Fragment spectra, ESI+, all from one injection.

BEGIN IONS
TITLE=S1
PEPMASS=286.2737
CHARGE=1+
81.0705 9 C6H9+
83.0861 6 C6H11+
88.0762 6 C4H10NO+ (C13H26O lost)
93.0704 4 C7H9+ (C10H27NO2 lost)
95.0860 11 C7H11+ (C10H25NO2 lost)
97.1016 4 C7H13+ (C10H23NO2 lost)
106.0866 12 C4H12NO2+ (C13H24 lost)
109.1016 7 C8H13+ (C9H23NO2 lost)
121.1015 4 C9H13+ (C8H23NO2 lost)
238.2527 14 C16H32N+ (CH4O2 lost)
250.2529 10 C17H32N+ (2 H2O lost)
268.2360 5
268.2634 100 C17H34NO+ (H2O lost)
269.2666 23
END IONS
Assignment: The ion is C17H36NO2+. Retention time: 4.9 min.

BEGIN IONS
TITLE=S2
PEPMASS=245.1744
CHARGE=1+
81.0705 15 C6H9+ (C7H16O4 lost)
83.0861 21 C6H11+ (C7H14O4 lost)
93.0703 15 C7H9+ (C6H16O4 lost)
97.1016 71 C7H13+ (C6H12O4 lost)
107.0859 44 C8H11+ (C5H14O4 lost)
109.1015 14 C8H13+ (C5H12O4 lost)
121.1014 15
125.0962 100
135.0805 30
153.0910 30
171.1379 14 C10H19O2+ (C3H6O2 lost)
217.1433 88 C11H21O4+ (C2H4 lost)
218.1467 14
229.1949 21
END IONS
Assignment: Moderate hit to Diethyl azelate, C(C)OC(=O)CCCCCCCC(=O)OCC; C13H24O4 as [M+H]+. The formula is firmer than the structure. Retention time: 5.2 min.

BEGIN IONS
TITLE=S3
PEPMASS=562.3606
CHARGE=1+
85.1017 16 C6H13+
87.0446 4 C4H7O2+
89.0602 100 C4H9O2+
90.0635 5
97.1016 4
117.0912 6 C6H13O2+
133.0860 56 C6H13O3+
134.0893 4
177.1121 18 C8H17O4+
271.2631 8 C17H35O2+
283.1749 17 C12H27O7+
465.3784 50 C25H53O7+ (H3NO3S lost)
466.3817 19
482.4048 6
END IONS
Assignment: C25H56NO10S+; most likely C25H52O10S as [M+NH4]+. No structure assigned. Retention time: 5.7 min.
Candidates for C25H52O10S [M+NH4]+, with the chance of each: 0.47 CCCCCCCCCCCCCOCCOCCOCCOCCOCCOCCOS(=O)(=O)O | 0.53 something else

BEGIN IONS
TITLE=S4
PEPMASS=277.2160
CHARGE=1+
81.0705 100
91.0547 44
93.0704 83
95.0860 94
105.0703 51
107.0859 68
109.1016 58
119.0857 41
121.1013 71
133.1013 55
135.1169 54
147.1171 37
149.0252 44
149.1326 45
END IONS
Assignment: No annotation. Retention time: 5.0 min.

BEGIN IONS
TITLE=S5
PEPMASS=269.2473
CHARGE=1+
81.0705 63 C6H9+ (C11H24O2 lost)
83.0861 73 C6H11+ (C11H22O2 lost)
93.0704 33 C7H9+ (C10H24O2 lost)
95.0860 58 C7H11+ (C10H22O2 lost)
97.1016 62 C7H13+ (C10H20O2 lost)
107.0859 41 C8H11+ (C9H22O2 lost)
109.1015 38 C8H13+ (C9H20O2 lost)
121.1014 68 C9H13+ (C8H20O2 lost)
123.1170 29 C9H15+ (C8H18O2 lost)
135.1169 74 C10H15+ (C7H18O2 lost)
149.1325 54
163.1481 31
219.2107 100 C16H27+ (CH6O2 lost)
237.2211 58 C16H29O+ (CH4O lost)
END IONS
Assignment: The ion is C17H33O2+. Retention time: 5.6 min.
Candidates for C17H34O3 [M+H-H2O]+, with the chance of each: 0.07 methyl 7-hydroxyhexadecanoate, CCCCCCCCCC(O)CCCCCC(=O)OC | 0.07 methyl 10-hydroxyhexadecanoate, CCCCCCC(O)CCCCCCCCC(=O)OC | 0.06 methyl 8-hydroxyhexadecanoate, CCCCCCCCC(O)CCCCCCC(=O)OC | 0.05 methyl 6-hydroxyhexadecanoate, CCCCCCCCCCC(O)CCCCC(=O)OC | 0.03 methyl 9-hydroxyhexadecanoate, CCCCCCCC(O)CCCCCCCC(=O)OC | 0.72 something else

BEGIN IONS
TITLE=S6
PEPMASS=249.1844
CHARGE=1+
81.0705 100 C6H9+ (C10H16O2 lost)
93.0704 51 C7H9+ (C9H16O2 lost)
95.0860 65 C7H11+ (C9H14O2 lost)
105.0703 59 C8H9+ (C8H16O2 lost)
107.0860 32 C8H11+ (C8H14O2 lost)
109.1016 48 C8H13+ (C8H12O2 lost)
119.0858 78 C9H11+ (C7H14O2 lost)
121.1014 36 C9H13+ (C7H12O2 lost)
133.1014 52 C10H13+ (C6H12O2 lost)
147.0804 49 C10H11O+ (C6H14O lost)
161.0960 37 C11H13O+ (C5H12O lost)
189.1638 51 C14H21+ (C2H4O2 lost)
231.1742 37 C16H23O+ (H2O lost)
249.1844 75 C16H25O2+ precursor
END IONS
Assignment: The ion is C16H25O2+. Retention time: 4.9 min.

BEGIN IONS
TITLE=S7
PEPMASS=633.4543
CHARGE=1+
81.0705 9 C6H9+
85.1017 17 C6H13+
87.0445 11 C4H7O2+
89.0602 100 C4H9O2+
95.0862 11 C7H11+
117.0914 16 C6H13O2+
131.0703 9 C6H11O3+
133.0860 66 C6H13O3+
177.1123 21 C8H17O4+
509.4050 30 C27H57O8+ (C5H9NaO2 lost)
513.3760 50 C27H54NaO7+ (C5H12O3 lost)
514.3790 19
554.4619 74
555.4651 20
END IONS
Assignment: C32H66NaO10+; most likely C32H66O10 as [M+Na]+. No structure assigned. Class: Organooxygen compounds. Another ion of the same compound would help confirm this. Retention time: 5.8 min.

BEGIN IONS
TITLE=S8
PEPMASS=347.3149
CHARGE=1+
83.0861 2
85.1017 17 C6H13+
86.1055 1
87.0445 3
89.0602 100
90.0644 4
97.1016 3
99.1182 1
107.0705 6 C4H11O3+
131.0719 2
133.0860 21
151.0965 32 C6H15O4+ (C14H28 lost)
152.1004 3
347.3200 1 C20H43O4+ precursor
END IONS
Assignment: The ion is C20H43O4+. Class: Organooxygen compounds. Retention time: 6.0 min.

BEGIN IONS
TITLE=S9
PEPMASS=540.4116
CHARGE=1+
81.0705 14 C6H9+
97.0652 7 C6H9O+
99.0809 36 C6H11O+
101.0965 11 C6H13O+
107.0859 5 C8H11+
109.1015 5 C8H13+
115.0756 29 C6H11O2+
117.0913 15 C6H13O2+
125.0962 7
157.1224 100 C9H17O2+
158.1258 10
175.1331 7 C9H19O3+
199.1692 15 C12H23O2+
215.1638 11 C12H23O3+
END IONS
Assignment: C27H58NO9+; most likely C27H54O9 as [M+NH4]+. No structure assigned. Retention time: 5.1 min.
Candidates for C27H54O9 [M+NH4]+, with the chance of each: 0.20 C=CCOCC(C)OCC(C)OCC(C)OCC(C)OCC(C)OCC(C)OCC(C)OCC(C)O (in silico) | 0.80 something else

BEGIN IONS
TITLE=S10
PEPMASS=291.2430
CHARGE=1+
81.0705 64 C6H9+
87.0558 27 C3H7N2O+
95.0860 44 C7H11+ (C11H20N2O lost)
98.0968 54 C6H12N+ (C12H19NO lost)
107.0858 31 C8H11+ (C10H20N2O lost)
109.1015 32 C8H13+ (C10H18N2O lost)
121.1013 37 C9H13+ (C9H18N2O lost)
135.1169 38 C10H15+ (C8H16N2O lost)
141.1022 100 C7H13N2O+ (C11H18 lost)
149.1324 52 C11H17+ (C7H14N2O lost)
175.1480 23 C13H19+ (C5H12N2O lost)
231.2106 45 C17H27+ (CH4N2O lost)
248.2371 22 C17H30N+ (HNCO lost)
291.2428 88 C18H31N2O+ precursor
END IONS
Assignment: Ion formula probably C18H31N2O+. Retention time: 5.1 min.

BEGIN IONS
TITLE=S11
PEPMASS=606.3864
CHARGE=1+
85.1017 17 C6H13+
87.0446 6 C4H7O2+
89.0602 100 C4H9O2+
90.0635 5
117.0912 17 C6H13O2+
133.0860 60 C6H13O3+
177.1121 20 C8H17O4+
271.2629 9 C17H35O2+
315.2891 7 C19H39O3+
327.2009 13 C14H31O8+
509.4045 43 C27H57O8+ (H3NO3S lost)
510.4079 16
526.4309 15
527.4347 5
END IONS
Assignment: C27H60NO11S+; most likely C27H56O11S as [M+NH4]+. No structure assigned. Retention time: 5.8 min.
Candidates for C27H56O11S [M+NH4]+, with the chance of each: 0.47 CCCCCCCCCCCCCOCCOCCOCCOCCOCCOCCOCCOS(=O)(=O)O | 0.53 something else

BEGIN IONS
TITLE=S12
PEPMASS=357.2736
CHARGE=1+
81.0705 8 C6H9+
83.0610 14 C4H7N2+
84.0450 24 C4H6NO+
93.0704 4 C7H9+
95.0860 11 C7H11+
101.0713 7 C4H9N2O+
107.0858 4 C8H11+
109.1015 9 C8H13+
129.0659 38 C5H9N2O2+
130.0500 100 C5H8NO3+
131.0534 6
147.0764 33 C5H11N2O3+
149.0597 5 C9H9O2+
228.2321 9 C14H30NO+ (C5H7NO3 lost)
END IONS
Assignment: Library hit: Gln-C14:0; C19H36N2O4; [M+H]+; CCCCCCCCCCCCCC(=O)NC(CCC(N)=O)C(=O)O. Chain isomers are possible. Retention time: 5.1 min.

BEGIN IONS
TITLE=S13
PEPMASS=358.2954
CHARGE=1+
81.0705 13 C6H9+
85.0290 100 C4H5O2+
93.0704 11 C7H9+
95.0860 16 C7H11+
107.0859 13 C8H11+
109.1015 13 C8H13+
119.0857 8 C9H11+
121.1013 9 C9H13+
125.0963 13
135.1170 9 C10H15+
189.1121 9 C9H17O4+ (C11H23N lost)
297.2570 8
299.2217 11 C17H31O4+ (C3H9N lost)
358.2947 50 C20H40NO4+ precursor
END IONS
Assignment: The ion is C20H40NO4+. Class: Fatty Acyls. Retention time: 4.9 min.

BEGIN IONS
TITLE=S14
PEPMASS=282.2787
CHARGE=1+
81.0705 23 C6H9+
83.0861 14 C6H11+ (C12H25NO lost)
93.0704 11 C7H9+ (C11H27NO lost)
95.0860 25 C7H11+ (C11H25NO lost)
97.1016 11 C7H13+ (C11H23NO lost)
99.0446 7
107.0858 10 C8H11+ (C10H25NO lost)
109.1015 14 C8H13+ (C10H23NO lost)
121.1014 12 C9H13+ (C9H23NO lost)
135.1169 9 C10H15+ (C8H21NO lost)
251.2004 11
252.2686 13 C17H34N+ (CH2O lost)
264.2728 11
282.2789 100 C18H36NO+ precursor
END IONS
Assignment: The ion is C18H36NO+. Retention time: 5.1 min.

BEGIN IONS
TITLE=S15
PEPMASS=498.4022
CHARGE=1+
85.1018 22 C6H13+
87.0446 6 C4H7O2+
89.0603 100 C4H9O2+
90.0635 5
95.0861 5 C7H11+
97.1017 5 C7H13+
117.0914 5 C6H13O2+
133.0861 55 C6H13O3+
177.1122 19 C8H17O4+
236.1492 52 C10H22NO5+
243.2319 6 C15H31O2+
327.2012 9 C14H31O8+ (C11H25N lost)
481.3747 12 C25H53O8+ (NH3 lost)
482.3826 17
END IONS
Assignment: The ion is C25H56NO8+. Class: Organooxygen compounds. Retention time: 5.4 min.

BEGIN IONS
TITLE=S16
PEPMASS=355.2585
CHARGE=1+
81.0704 7 C6H9+
83.0609 17 C4H7N2+
84.0449 28 C4H6NO+
85.0290 7 C4H5O2+
95.0860 10 C7H11+
101.0713 10 C4H9N2O+
109.1014 9 C8H13+
111.0807 8 C7H11O+
121.1014 13 C9H13+
129.0659 46 C5H9N2O2+
130.0500 100 C5H8NO3+
135.1169 8 C10H15+
147.0764 40 C5H11N2O3+
191.1794 8 C14H23+ (C5H12N2O4 lost)
END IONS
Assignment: C19H35N2O4+; most likely C19H34N2O4 as [M+H]+. No structure assigned. Retention time: 4.9 min.

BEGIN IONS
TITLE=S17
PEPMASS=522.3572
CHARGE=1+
81.0704 4 C6H9+
86.0970 11 C5H12N+
89.0603 6
93.0703 3
95.0860 4
104.1073 13 C5H14NO+
107.0859 5 C8H11+
109.1015 4
125.0000 5 C2H6O4P+
125.0962 3
133.0861 3
184.0733 100 C5H15NO4P+
185.0769 6
522.3643 5
END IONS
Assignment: LPC 18:1, C26H52NO7P, [M+H]+; lysophosphatidylcholine by its class-specific fragments. Retention time: 5.2 min.

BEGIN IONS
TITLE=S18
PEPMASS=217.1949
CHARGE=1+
81.0704 16 C6H9+ (C10H16 lost)
91.0547 15 C7H7+ (C9H18 lost)
93.0704 18 C7H9+ (C9H16 lost)
95.0860 23 C7H11+ (C9H14 lost)
105.0703 16 C8H9+ (C8H16 lost)
107.0859 19 C8H11+ (C8H14 lost)
109.1015 17 C8H13+ (C8H12 lost)
119.0858 22 C9H11+ (C7H14 lost)
121.1013 26 C9H13+ (C7H12 lost)
133.1013 34 C10H13+ (C6H12 lost)
135.1168 25 C10H15+ (C6H10 lost)
147.1168 24 C11H15+ (C5H10 lost)
161.1324 28 C12H17+ (C4H8 lost)
217.1949 100 C16H25+ precursor
END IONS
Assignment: The ion is C16H25+. Retention time: 5.2 min.

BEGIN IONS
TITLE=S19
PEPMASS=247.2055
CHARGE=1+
81.0705 34 C6H9+ (C11H18O lost)
93.0703 22 C7H9+ (C10H18O lost)
95.0860 31 C7H11+ (C10H16O lost)
97.0652 26 C6H9O+ (C11H18 lost)
107.0859 31 C8H11+ (C9H16O lost)
109.1015 30 C8H13+ (C9H14O lost)
119.0858 22 C9H11+ (C8H16O lost)
121.1014 26 C9H13+ (C8H14O lost)
124.0871 48
147.1168 24 C11H15+ (C6H12O lost)
159.1168 22 C12H15+ (C5H12O lost)
173.1324 34 C13H17+ (C4H10O lost)
229.1949 70 C17H25+ (H2O lost)
247.2054 100 C17H27O+ precursor
END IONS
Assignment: The ion is C17H27O+. Retention time: 5.1 min.

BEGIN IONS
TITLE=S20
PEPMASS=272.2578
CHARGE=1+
81.0704 23 C6H9+ (C10H25NO2 lost)
83.0861 16 C6H11+ (C10H23NO2 lost)
85.1017 24 C6H13+ (C10H21NO2 lost)
90.0555 98 C3H8NO2+ (C13H26 lost)
95.0860 42 C7H11+ (C9H23NO2 lost)
97.1016 16 C7H13+ (C9H21NO2 lost)
109.1015 26 C8H13+ (C8H21NO2 lost)
121.1015 8 C9H13+ (C7H21NO2 lost)
123.1169 13 C9H15+ (C7H19NO2 lost)
125.0962 8
254.2474 24 C16H32NO+ (H2O lost)
255.2314 77 C16H31O2+ (NH3 lost)
256.2352 18
272.2585 100 C16H34NO2+ precursor
END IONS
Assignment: Level 3: related to the [M+H]+ ion of Heptadecanoyl Ethanolamide, CCCCCCCCCCCCCCCCC(=O)NCCO, with -C3H6 (-42.0470 Da). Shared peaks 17, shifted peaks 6. So [M+H]+ of C16H33NO2. Treat the relationship as a lead only. Retention time: 5.3 min.

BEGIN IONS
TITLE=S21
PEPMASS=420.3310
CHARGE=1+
85.1017 3
87.0446 5 C4H7O2+
89.0602 12
95.0860 1
103.0393 1
117.0547 3
133.0861 6
163.0967 2
171.1379 100 C10H19O2+
172.1412 12
195.1227 2
327.1615 5
341.2656 3
377.3254 1
END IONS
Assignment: The ion is C22H46NO6+. Retention time: 5.7 min.
Candidates for C22H42O6 [M+NH4]+, with the chance of each: 0.06 Span 40, CCCCCCCCCCCCCCCC(=O)OCC(O)C1OCC(O)C1O | 0.04 Triethylene glycol bis(2-ethylhexanoate), CCCCC(CC)C(=O)OCCOCCOCCOC(=O)C(CC)CCCC | 0.90 something else

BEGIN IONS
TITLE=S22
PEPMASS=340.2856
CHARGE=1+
81.0705 23 C6H9+
83.0861 12 C6H11+
93.0704 15 C7H9+
95.0860 26 C7H11+
102.0554 34 C4H8NO2+
107.0859 18 C8H11+
109.0651 17 C7H9O+
109.1015 18 C8H13+
121.1014 12 C9H13+
262.2528 28 C18H32N+ (C2H6O3 lost)
263.2408 44
264.2399 13
280.2633 100 C18H34NO+ (C2H4O2 lost)
281.2664 23
END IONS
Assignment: The ion is C20H38NO3+. Retention time: 5.0 min.

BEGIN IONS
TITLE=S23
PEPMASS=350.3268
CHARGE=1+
81.0705 7 C6H9+
83.0861 4
85.1018 19 C6H13+
89.0603 100
90.0635 5
95.0860 8 C7H11+
107.0706 7 C4H11O3+
109.1016 6 C8H13+
133.0860 24
151.0965 99 C6H15O4+ (C13H29N lost)
152.0999 7
333.3002 15 C19H41O4+ (NH3 lost)
334.3035 5
335.2942 7
END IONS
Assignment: C19H44NO4+; most likely C19H40O4 as [M+NH4]+. No structure assigned. Retention time: 5.6 min.
Candidates for C19H40O4 [M+NH4]+, with the chance of each: 0.50 2-[2-(2-tridecoxyethoxy)ethoxy]ethanol, CCCCCCCCCCCCCOCCOCCOCCO | 0.09 2-[2-(2-tridecan-2-yloxyethoxy)ethoxy]ethanol, CCCCCCCCCCCC(C)OCCOCCOCCO | 0.41 something else

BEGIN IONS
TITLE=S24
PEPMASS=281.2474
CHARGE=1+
81.0705 79 C6H9+
83.0861 53 C6H11+ (C12H22O2 lost)
93.0704 34 C7H9+ (C11H24O2 lost)
95.0860 100 C7H11+ (C11H22O2 lost)
97.1017 54 C7H13+ (C11H20O2 lost)
107.0859 32 C8H11+ (C10H22O2 lost)
109.1015 59 C8H13+ (C10H20O2 lost)
121.1014 39 C9H13+ (C9H20O2 lost)
123.1170 33 C9H15+ (C9H18O2 lost)
133.1013 36 C10H13+ (C8H20O2 lost)
135.1169 41 C10H15+ (C8H18O2 lost)
147.1168 26 C11H15+ (C7H18O2 lost)
149.1327 28 C11H17+ (C7H16O2 lost)
263.2045 38
END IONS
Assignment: The ion is C18H33O2+. Retention time: 5.1 min.

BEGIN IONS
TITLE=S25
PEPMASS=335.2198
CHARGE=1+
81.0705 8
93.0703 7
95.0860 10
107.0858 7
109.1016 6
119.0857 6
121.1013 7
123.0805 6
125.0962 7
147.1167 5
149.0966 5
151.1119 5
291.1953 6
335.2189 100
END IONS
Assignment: Not annotated. Retention time: 4.9 min.

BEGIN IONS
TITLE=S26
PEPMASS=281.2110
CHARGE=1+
81.0704 44 C6H9+
83.0861 33 C6H11+ (C11H18O3 lost)
93.0704 31 C7H9+ (C10H20O3 lost)
95.0860 60 C7H11+ (C10H18O3 lost)
97.1017 32 C7H13+ (C10H16O3 lost)
99.0809 32
107.0860 33 C8H11+ (C9H18O3 lost)
109.1015 40 C8H13+ (C9H16O3 lost)
121.1014 28 C9H13+ (C8H16O3 lost)
133.0650 35 C9H9O+ (C8H20O2 lost)
137.0961 22 C9H13O+ (C8H16O2 lost)
151.1118 40 C10H15O+ (C7H14O2 lost)
263.2007 70 C17H27O2+ (H2O lost)
281.2108 100 C17H29O3+ precursor
END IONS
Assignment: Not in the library, but it fragments like 8-[3-oxo-2-[(E)-pent-2-enyl]cyclopenten-1-yl]octanoic acid (CCC=CCC1=C(CCCCCCCC(=O)O)CCC1=O) offset by -12.0000 = -C. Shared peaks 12, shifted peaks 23. That gives C17H28O3 ([M+H]+). The scaffold is a hypothesis. Retention time: 5.0 min.

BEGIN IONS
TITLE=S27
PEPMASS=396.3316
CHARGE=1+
81.0705 9 C6H9+
85.0290 36 C4H5O2+
85.1017 21 C6H13+
89.0602 100 C4H9O2+
95.0860 10 C7H11+
97.0653 9 C6H9O+
107.0706 8 C4H11O3+
109.1015 8 C8H13+
125.0598 9 C7H9O2+
133.0860 57 C6H13O3+
177.1122 12 C8H17O4+
239.1486 27 C10H23O6+ (C10H23N lost)
379.3053 30 C20H43O6+ (NH3 lost)
380.3098 9
END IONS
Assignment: C20H46NO6+; most likely C20H42O6 as [M+NH4]+. No structure assigned. Class: Organooxygen compounds. Retention time: 5.3 min.
Candidates for C20H42O6 [M+NH4]+, with the chance of each: 0.52 2-[2-[2-[2-(2-decoxyethoxy)ethoxy]ethoxy]ethoxy]ethanol, CCCCCCCCCCOCCOCCOCCOCCOCCO | 0.06 CCCCC(C)CCCCOCCOCCOCCOCCOCCO | 0.05 CCCCCCC(C)CCOCCOCCOCCOCCOCCO | 0.04 CC(C)CCCCCCCOCCOCCOCCOCCOCCO | 0.04 CCCCCC(C)CCCOCCOCCOCCOCCOCCO | 0.29 something else

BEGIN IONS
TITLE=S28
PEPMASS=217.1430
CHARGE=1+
79.0549 19 C6H7+ (C5H14O4 lost)
81.0705 17 C6H9+ (C5H12O4 lost)
83.0861 23 C6H11+ (C5H10O4 lost)
93.0704 16 C7H9+ (C4H12O4 lost)
95.0861 13 C7H11+ (C4H10O4 lost)
97.1016 80 C7H13+ (C4H8O4 lost)
107.0859 45 C8H11+ (C3H10O4 lost)
121.1015 18 C9H13+ (C2H8O4 lost)
125.0962 100
135.0806 29 C9H11O+ (C2H10O3 lost)
153.0908 20 C9H13O2+ (C2H8O2 lost)
159.1172 13
161.1321 18
217.1461 38 C11H21O4+ precursor
END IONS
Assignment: The ion is C11H21O4+. Retention time: 5.0 min.

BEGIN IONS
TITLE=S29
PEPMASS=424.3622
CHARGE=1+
85.1017 16 C6H13+
89.0602 100
90.0635 5
97.1016 5 C7H13+
133.0860 50
149.0597 4
177.1121 10
239.1487 18 C10H23O6+ (C12H27N lost)
257.2472 4
322.3102 85 C21H40NO+ (CH10O5 lost)
323.3134 11
342.2693 9
407.3363 21 C22H47O6+ (NH3 lost)
408.3397 6
END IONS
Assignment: The ion is C22H50NO6+. Class: Organooxygen compounds. Retention time: 5.3 min.

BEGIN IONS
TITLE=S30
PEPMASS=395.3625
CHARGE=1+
81.0705 10 C6H9+
93.0704 8 C7H9+
95.0860 10 C7H11+
99.0456 6
107.0859 9 C8H11+
109.1015 7 C8H13+
119.0858 6 C9H11+
121.1014 7 C9H13+
125.0963 8
197.2012 60 C12H25N2+ (C12H22O2 lost)
198.2074 9
377.3522 37 C24H45N2O+ (H2O lost)
378.3554 12
395.3629 100 C24H47N2O2+ precursor
END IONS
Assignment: Ion formula probably C24H47N2O2+. Retention time: 5.0 min.

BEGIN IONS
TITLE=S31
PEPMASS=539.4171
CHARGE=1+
85.1017 18 C6H13+
87.0446 6 C4H7O2+
89.0602 100 C4H9O2+
90.0635 4
97.1016 5 C7H13+
103.0394 3
107.0859 3
111.1172 3
117.0912 7 C6H13O2+
125.0963 3
133.0860 48 C6H13O3+
134.0894 3
177.1122 13 C8H17O4+
257.2471 3
END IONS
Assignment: The ion is C28H59O9+. Retention time: 5.5 min.

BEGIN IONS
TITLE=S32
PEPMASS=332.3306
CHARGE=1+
81.0704 1
85.1018 1
89.0602 2
91.0547 43 C7H7+
92.0580 4
95.0860 1
119.0857 6 C9H11+
120.0891 1
149.0597 4
151.0965 1
212.2369 1
240.2684 24 C16H34N+ (C7H8 lost)
241.2719 5
332.3309 100 C23H42N+ precursor
END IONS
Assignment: The ion is C23H42N+. Retention time: 5.5 min.

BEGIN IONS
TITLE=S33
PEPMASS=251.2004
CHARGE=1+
81.0705 85 C6H9+ (C10H18O2 lost)
93.0704 72 C7H9+ (C9H18O2 lost)
95.0860 100 C7H11+ (C9H16O2 lost)
99.0809 77 C6H11O+ (C10H16O lost)
107.0859 64 C8H11+ (C8H16O2 lost)
109.1015 65 C8H13+ (C8H14O2 lost)
119.0858 38 C9H11+ (C7H16O2 lost)
121.1014 49 C9H13+ (C7H14O2 lost)
133.1013 43 C10H13+ (C6H14O2 lost)
135.1169 86 C10H15+ (C6H12O2 lost)
147.1167 52 C11H15+ (C5H12O2 lost)
217.1950 56
235.2055 44
251.2005 83 C16H27O2+ precursor
END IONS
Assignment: The ion is C16H27O2+. Retention time: 5.1 min.

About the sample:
Source given for the study: Homo sapiens
Instrument: Q Exactive
Preparation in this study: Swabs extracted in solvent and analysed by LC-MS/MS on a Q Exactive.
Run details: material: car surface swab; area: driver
Project: MS Group 3 through 3
Tags: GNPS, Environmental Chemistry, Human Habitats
